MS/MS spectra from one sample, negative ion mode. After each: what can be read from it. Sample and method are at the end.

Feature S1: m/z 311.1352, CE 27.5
59.0138, 100 C2H3O2-
70.0417, 4
71.0139, 10 C3H3O2-
73.0296, 5 C3H5O2-
83.0140, 2
85.0296, 5 C4H5O2-
89.0245, 4
101.0244, 12 C4H5O3-
113.0246, 7 C5H5O3- loss of C7H18O6
134.0477, 3
135.0457, 2
149.0095, 3
152.9178, 2
161.0459, 12 C6H9O5- loss of C6H14O4
251.1132, 21 C10H19O7- loss of C2H4O2
-> Composition C12H23O9-; not identified further.

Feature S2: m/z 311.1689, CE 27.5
79.9572, 2
119.0503, 2
170.0046, 1
183.0121, 57 C8H7O3S- loss of C9H20
184.0197, 6 C8H8O3S-•
197.0282, 2 C9H9O3S- loss of C8H18
311.1689, 100 precursor
-> Likely formula C17H28O3S ([M-H]-, ion C17H27O3S-). Class: Benzene and substituted derivatives.
Ranked candidates for C17H28O3S [M-H]-: 4-undecan-3-ylbenzenesulfonic acid, CCCCCCCCC(CC)c1ccc(S(=O)(=O)O)cc1 0.13 | 4-undecan-6-ylbenzenesulfonic acid, CCCCCC(CCCCC)c1ccc(S(=O)(=O)O)cc1 0.11 | C11-LAS, CCCCCCC(CCCC)c1ccc(S(=O)(=O)O)cc1 0.07 | 4-undecan-2-ylbenzenesulfonic acid, CCCCCCCCCC(C)c1ccc(S(=O)(=O)O)cc1 0.07 | not listed 0.62

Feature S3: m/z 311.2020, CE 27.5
133.0660, 3
149.0973, 100 C10H13O- loss of C11H14O
150.1008, 4
183.0122, 9
311.2021, 52 precursor
-> Likely formula C21H28O2 ([M-H]-, ion C21H27O2-).
Ranked candidates for C21H28O2 [M-H]-: 4-tert-butyl-2-[(5-tert-butyl-2-hydroxyphenyl)methyl]phenol, CC(C)(C)c1ccc(O)c(Cc2cc(C(C)(C)C)ccc2O)c1 0.13 | Cc1ccc(C(C)C)c(O)c1Cc1c(C)ccc(C(C)C)c1O 0.09 | 2-tert-butyl-6-[(3-tert-butyl-2-hydroxyphenyl)methyl]phenol, CC(C)(C)c1cccc(Cc2cccc(C(C)(C)C)c2O)c1O 0.05 | 4-butan-2-yl-2-[(5-butan-2-yl-2-hydroxyphenyl)methyl]phenol, CCC(C)c1ccc(O)c(Cc2cc(C(C)CC)ccc2O)c1 0.04 | Cc1cc(Cc2cc(C)c(C(C)C)cc2O)c(O)cc1C(C)C 0.03 | not listed 0.66

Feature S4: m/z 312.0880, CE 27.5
93.0346, 1
109.0297, 1
121.0294, 4 C7H5O2- loss of C10H9NO3
132.0454, 2 C8H6NO- loss of C9H8O4
133.0297, 36 C8H5O2- loss of C9H9NO3
134.0376, 50 C8H6O2-•
135.0458, 4 C8H7O2- loss of C9H7NO3
137.0246, 22 C7H5O3- loss of C10H9NO2
139.0401, 8 C7H7O3- loss of C10H7NO2
147.0329, 2
150.0321, 2
150.0560, 1
159.0332, 2
160.0403, 12 C9H6NO2- loss of C8H8O3
161.0246, 40 C9H5O3- loss of C8H9NO2
162.0278, 2
178.0273, 35 C9H6O4-•
179.0346, 4 C9H7O4- loss of C8H7NO
196.0770, 1
206.0611, 1
208.0763, 4 C14H10NO- loss of C3H4O4
209.0849, 3
210.0557, 3 C13H8NO2- loss of C4H6O3
223.0775, 9 C15H11O2- loss of C2H3NO3
224.0715, 7 C14H10NO2- loss of C3H4O3
226.0876, 5 C14H12NO2- loss of C3H2O3
234.0561, 11 C15H8NO2- loss of C2H6O3
236.0729, 5 C15H10NO2- loss of C2H4O3
241.0874, 8 C15H13O3- loss of C2HNO2
250.0512, 2
252.0668, 38 C15H10NO3- loss of C2H4O2
253.0734, 10
268.0982, 9 C16H14NO3- loss of CO2
280.0615, 9 C16H10NO4- loss of CH4O
284.0930, 13 C16H14NO4- loss of CO
312.0881, 100 precursor
-> Composition C17H14NO5-; not identified further. Class: Cinnamic acids and derivatives.

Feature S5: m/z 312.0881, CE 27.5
59.0138, 3
90.0632, 2
118.0302, 2
120.0455, 2
121.0296, 7 C7H5O2- loss of C10H9NO3
125.0248, 10 C6H5O3- loss of C11H9NO2
133.0294, 6 C8H5O2- loss of C9H9NO3
142.9088, 2
146.0253, 5
147.0328, 9
148.0406, 100 C8H6NO2- loss of C9H8O3
177.8847, 2
206.0606, 3
209.0608, 5 C14H9O2- loss of C3H5NO3
218.0457, 3
234.0566, 25 C15H8NO2- loss of C2H6O3
235.0624, 5
236.0720, 2
252.0665, 46 C15H10NO3- loss of C2H4O2
253.0705, 4
262.0508, 12
280.0614, 52 C16H10NO4- loss of CH4O
281.0639, 3
294.0770, 7 C17H12NO4- loss of H2O
312.0877, 4 precursor
-> Composition C17H14NO5-; not identified further.

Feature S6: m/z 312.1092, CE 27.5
57.0346, 63 C3H5O-
59.0139, 36 C2H3O2-
69.9153, 5
71.0138, 8 C3H3O2-
85.0297, 11 C4H5O2-
89.0244, 5 C3H5O3-
99.0453, 60 C5H7O2-
101.0246, 24 C4H5O3-
107.0504, 5 C7H7O-
108.0218, 5
109.0295, 5 C6H5O2-
121.0300, 5 C7H5O2- loss of C7H13NO5
121.0533, 4
122.0614, 49 C7H8NO- loss of C7H10O6
125.0248, 3
132.0457, 3
135.0330, 5
135.0452, 3
136.0405, 4
138.0565, 7 C7H8NO2- loss of C7H10O5
148.0404, 5 C8H6NO2- loss of C6H12O5
148.0772, 15 C9H10NO- loss of C5H8O6
149.0094, 4 C4H5O6- loss of C10H13NO
150.0563, 100 C8H8NO2- loss of C6H10O5
151.0403, 6 C8H7O3- loss of C6H11NO4
161.0458, 52 C6H9O5- loss of C8H9NO2
166.0512, 9 C8H8NO3- loss of C6H10O4
168.0668, 73 C8H10NO3- loss of C6H8O4
180.0664, 3
188.1079, 6 C12H14NO- loss of C2H4O6
190.0592, 6
192.0663, 4 C10H10NO3- loss of C4H8O4
210.0773, 55 C10H12NO4- loss of C4H6O3
250.1085, 82 C13H16NO4- loss of CH2O3
251.1116, 6
312.1094, 10 precursor
-> Likely formula C14H19NO7 ([M-H]-, ion C14H18NO7-).
Ranked candidates for C14H19NO7 [M-H]-: Cc1ncc(COC(=O)CC(C)(O)CC(=O)O)c(CO)c1O (in silico) 0.23 | not listed 0.77

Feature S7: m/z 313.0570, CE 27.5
59.0138, 7 C2H3O2-
71.0138, 26 C3H3O2-
85.0295, 2
87.0087, 3
89.0034, 5
101.0247, 2
103.0037, 2
106.0060, 4
115.0039, 10 C4H3O4- loss of C9H10O5
119.0866, 4 C9H11- loss of C4H2O9
121.0297, 50 C7H5O2- loss of C6H8O7
123.0088, 3
133.0296, 6 C8H5O2- loss of C5H8O7
134.0375, 3
135.0455, 12 C8H7O2- loss of C5H6O7
137.0243, 2
138.0323, 5
149.0093, 10 C4H5O6- loss of C9H8O3
151.0767, 3
153.0558, 32 C8H9O3- loss of C5H4O6
177.0190, 3
178.0273, 3
179.0350, 6 C9H7O4- loss of C4H6O5
182.0229, 7
197.0456, 100 C9H9O5- loss of C4H4O4
198.0488, 4
233.0454, 2
283.0245, 3
-> Likely formula C13H14O9 ([M-H]-, ion C13H13O9-).
Ranked candidates for C13H14O9 [M-H]-: COc1cc(C(=O)OC(CC(=O)O)C(=O)O)cc(OC)c1O (in silico) 0.22 | not listed 0.78

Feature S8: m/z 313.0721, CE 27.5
121.0296, 100 C7H5O2- loss of C10H8O4
122.0331, 3
174.0322, 7
181.0660, 5 C13H9O- loss of C4H4O5
225.0558, 7 C14H9O3- loss of C3H4O3
313.0722, 14 precursor
-> Likely formula C17H14O6 ([M-H]-, ion C17H13O6-).

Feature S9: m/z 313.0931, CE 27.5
59.0139, 14 C2H3O2-
71.0139, 13 C3H3O2-
85.0295, 5 C4H5O2-
89.0246, 8
101.0245, 7 C4H5O3-
107.0504, 33 C7H7O-
109.0295, 3 C6H5O2-
113.0245, 3 C5H5O3-
114.0562, 2
119.0352, 3
146.0249, 2
151.0402, 100 C8H7O3- loss of C6H10O5
152.0436, 3
161.0457, 3
313.0938, 8 precursor
-> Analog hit: 2-(hydroxymethyl)-6-(3-hydroxy-5-methylphenoxy)oxane-3,4,5-triol | Cc1cc(O)cc(OC2OC(CO)C(O)C(O)C2O)c1 | [M-H]- | delta +27.9949 | +CO. Formula C14H18O8, [M-H]-. The scaffold is a hypothesis. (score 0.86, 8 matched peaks).

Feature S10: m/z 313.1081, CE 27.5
118.0426, 23 C8H6O-•
119.0455, 1
123.0818, 7 C8H11O- loss of C10H6O4
134.0374, 6 C8H6O2-•
145.0297, 7 C9H5O2- loss of C9H12O3
161.0242, 1
162.0324, 19 C9H6O3-•
173.0245, 2
185.0607, 4 C12H9O2- loss of C6H8O3
189.0195, 17
190.0273, 53 C10H6O4-•
191.0307, 3
213.0562, 2
222.0171, 14
229.0508, 8 C13H9O4- loss of C5H8O
230.0584, 8 C13H10O4-•
255.0661, 2
313.1083, 100 precursor
-> Likely formula C18H18O5 ([M-H]-, ion C18H17O5-).

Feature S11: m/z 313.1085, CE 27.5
57.0344, 2
118.0426, 23 C8H6O-•
119.0499, 2
123.0817, 7 C8H11O- loss of C10H6O4
125.0246, 10 C6H5O3- loss of C12H12O2
134.0377, 5
145.0296, 7 C9H5O2- loss of C9H12O3
158.0738, 1
162.0324, 20 C9H6O3-•
173.0246, 1
185.0604, 4 C12H9O2- loss of C6H8O3
189.0195, 17
190.0273, 53 C10H6O4-•
191.0308, 3
193.0140, 1
213.0555, 2
222.0171, 15
229.0508, 10 C13H9O4- loss of C5H8O
230.0585, 9 C13H10O4-•
255.0668, 1
283.0251, 2
298.0478, 2
313.1083, 100 precursor
-> Likely formula C18H18O5 ([M-H]-, ion C18H17O5-).

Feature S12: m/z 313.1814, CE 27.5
61.9883, 3
145.0294, 2
173.0608, 3
175.0399, 4
176.0477, 3
183.0813, 3
185.0076, 3
185.0610, 8 C12H9O2- loss of C8H16O
187.0405, 3
189.0196, 4
190.0268, 3
198.0685, 3
199.0767, 35 C13H11O2- loss of C7H14O
200.0818, 3
203.0356, 5
211.0766, 5 C14H11O2- loss of C6H14O
213.0561, 6 C13H9O3- loss of C7H16
214.0627, 2
225.0558, 4
227.0720, 7 C14H11O3- loss of C6H14
229.0531, 14
229.0871, 100 C14H13O3- loss of C6H12
230.0911, 6
243.0664, 36
244.0735, 11
298.1577, 24 C19H22O3-•
299.1614, 2
313.1808, 75 precursor
-> Composition C20H25O3-; not identified further.
Ranked candidates for C20H26O3 [M-H]-: CC(C)C1=C(O)C2=C(C(=O)C1=O)C1(C)CCCC(C)(C)C1C=C2 0.20 | not listed 0.80

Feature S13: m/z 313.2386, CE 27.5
59.0139, 100 C2H3O2-
253.2176, 5 C16H29O2- loss of C2H4O2
271.2281, 44 C16H31O3- loss of C2H2O
272.2305, 4
313.2389, 13 precursor
-> Likely formula C18H34O4 ([M-H]-, ion C18H33O4-).
Ranked candidates for C18H34O4 [M-H]-: 11-acetyloxyhexadecanoic acid, CCCCCC(CCCCCCCCCC(=O)O)OC(C)=O 0.10 | 8-acetyloxyhexadecanoic acid, CCCCCCCCC(CCCCCCC(=O)O)OC(C)=O 0.10 | 7-acetyloxyhexadecanoic acid, CCCCCCCCCC(CCCCCC(=O)O)OC(C)=O 0.08 | 9-acetyloxyhexadecanoic acid, CCCCCCCC(CCCCCCCC(=O)O)OC(C)=O 0.07 | not listed 0.65

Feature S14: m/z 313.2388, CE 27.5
58.0059, 2
59.0139, 1
61.9882, 2
99.0817, 22 C6H11O-
101.0972, 1
121.0294, 1
127.0767, 3 C7H11O2- loss of C11H22O2
129.0924, 22 C7H13O2- loss of C11H20O2
150.9566, 1
170.8830, 1
183.1392, 38 C11H19O2- loss of C7H14O2
184.1421, 2
195.1394, 3 C12H19O2- loss of C6H14O2
254.8566, 1
277.2177, 3 C18H29O2- loss of 2 H2O
283.0239, 1
295.2285, 8 C18H31O3- loss of H2O
298.0496, 1
313.2387, 100 precursor
-> Lipid FA 18:1;O2 (C18H34O4, [M-H]-), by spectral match. Compound class: fatty acid. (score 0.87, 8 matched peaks).

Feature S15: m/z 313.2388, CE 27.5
58.0059, 2
61.9882, 2
125.0974, 5 C8H13O- loss of C10H20O3
127.1130, 10 C8H15O- loss of C10H18O3
139.1129, 1 C9H15O- loss of C9H18O3
155.1082, 4 C9H15O2- loss of C9H18O2
165.0923, 3 C10H13O2- loss of C8H20O2
170.8836, 1
171.1028, 8 C9H15O3- loss of C9H18O
183.1026, 2 C10H15O3- loss of C8H18O
199.0767, 2
199.0980, 3 C10H15O4- loss of C8H18
201.1133, 51 C10H17O4- loss of C8H16
202.1175, 2
243.0669, 1
277.2181, 6 C18H29O2- loss of 2 H2O
295.2286, 4 C18H31O3- loss of H2O
313.2386, 100 precursor
-> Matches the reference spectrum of FA 18:1;O2: C18H34O4, ion [M-H]-. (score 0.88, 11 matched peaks).

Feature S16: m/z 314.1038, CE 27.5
106.0424, 3
109.0295, 3
121.0295, 7 C7H5O2- loss of C10H11NO3
133.0297, 62 C8H5O2- loss of C9H11NO3
134.0376, 100 C8H6O2-•
135.0459, 8 C8H7O2- loss of C9H9NO3
137.0245, 37 C7H5O3- loss of C10H11NO2
139.0404, 14 C7H7O3- loss of C10H9NO2
150.0322, 3
160.0405, 33 C9H6NO2- loss of C8H10O3
161.0245, 100 C9H5O3- loss of C8H11NO2
162.0285, 5
178.0273, 60 C9H6O4-•
179.0348, 14 C9H7O4- loss of C8H9NO
225.0923, 2
243.1024, 12 C15H15O3- loss of C2HNO2
270.1140, 23 C16H16NO3- loss of CO2
314.1035, 53 precursor
-> Likely formula C17H17NO5 ([M-H]-, ion C17H16NO5-).
Ranked candidates for C17H17NO5 [M-H]-: O=C(C=Cc1ccc(O)c(O)c1)NCCc1ccc(O)c(O)c1 0.20 | COc1cc(CNC(=O)C=Cc2ccc(O)c(O)c2)ccc1O 0.12 | O=C(C=Cc1ccc(O)c(O)c1)NCC(O)c1ccc(O)cc1 0.10 | not listed 0.58

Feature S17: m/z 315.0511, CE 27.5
108.0214, 2
148.0163, 2
226.0270, 2
227.0346, 2 C13H7O4- loss of C3H4O3
243.0293, 11 C13H7O5- loss of C3H4O2
254.0218, 2
255.0298, 27
256.0334, 2
271.0250, 52
272.0316, 4
300.0276, 100 C15H8O7-•
301.0308, 6
315.0511, 44 precursor
-> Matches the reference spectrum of 3-O-methylquercetin. Formula C16H12O7, ion [M-H]-, structure COc1c(-c2ccc(O)c(O)c2)oc2cc(O)cc(O)c2c1=O. Regioisomers cannot be ruled out by MS2. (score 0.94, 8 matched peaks).

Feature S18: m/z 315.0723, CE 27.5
71.0137, 3
105.0194, 2
108.0218, 100 C6H4O2-•
109.0298, 39 C6H5O2-
123.0453, 2
152.0117, 67 C7H4O4-•
153.0195, 33 C7H5O4- loss of C6H10O5
165.0196, 2
315.0723, 56 precursor
-> Likely formula C13H16O9 ([M-H]-, ion C13H15O9-). Class: Organooxygen compounds.
Ranked candidates for C13H16O9 [M-H]-: gentisic acid 5-O-beta-glucoside, O=C(O)c1cc(OC2OC(CO)C(O)C(O)C2O)ccc1O 0.15 | Protocatechuic acid 4-O-beta-glucoside, O=C(O)c1ccc(OC2OC(CO)C(O)C(O)C2O)c(O)c1 0.04 | 2,3-dihydroxybenzoic acid 3-O-glucoside, O=C(O)c1cccc(OC2OC(CO)C(O)C(O)C2O)c1O 0.03 | 2,5-dihydroxybenzoic acid 2-O-glucoside, O=C(O)c1cc(O)ccc1OC1OC(CO)C(O)C(O)C1O 0.03 | not listed 0.75

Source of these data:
Source given for the study: Clematis chinensis
MS platform: Q Exactive
Dataset: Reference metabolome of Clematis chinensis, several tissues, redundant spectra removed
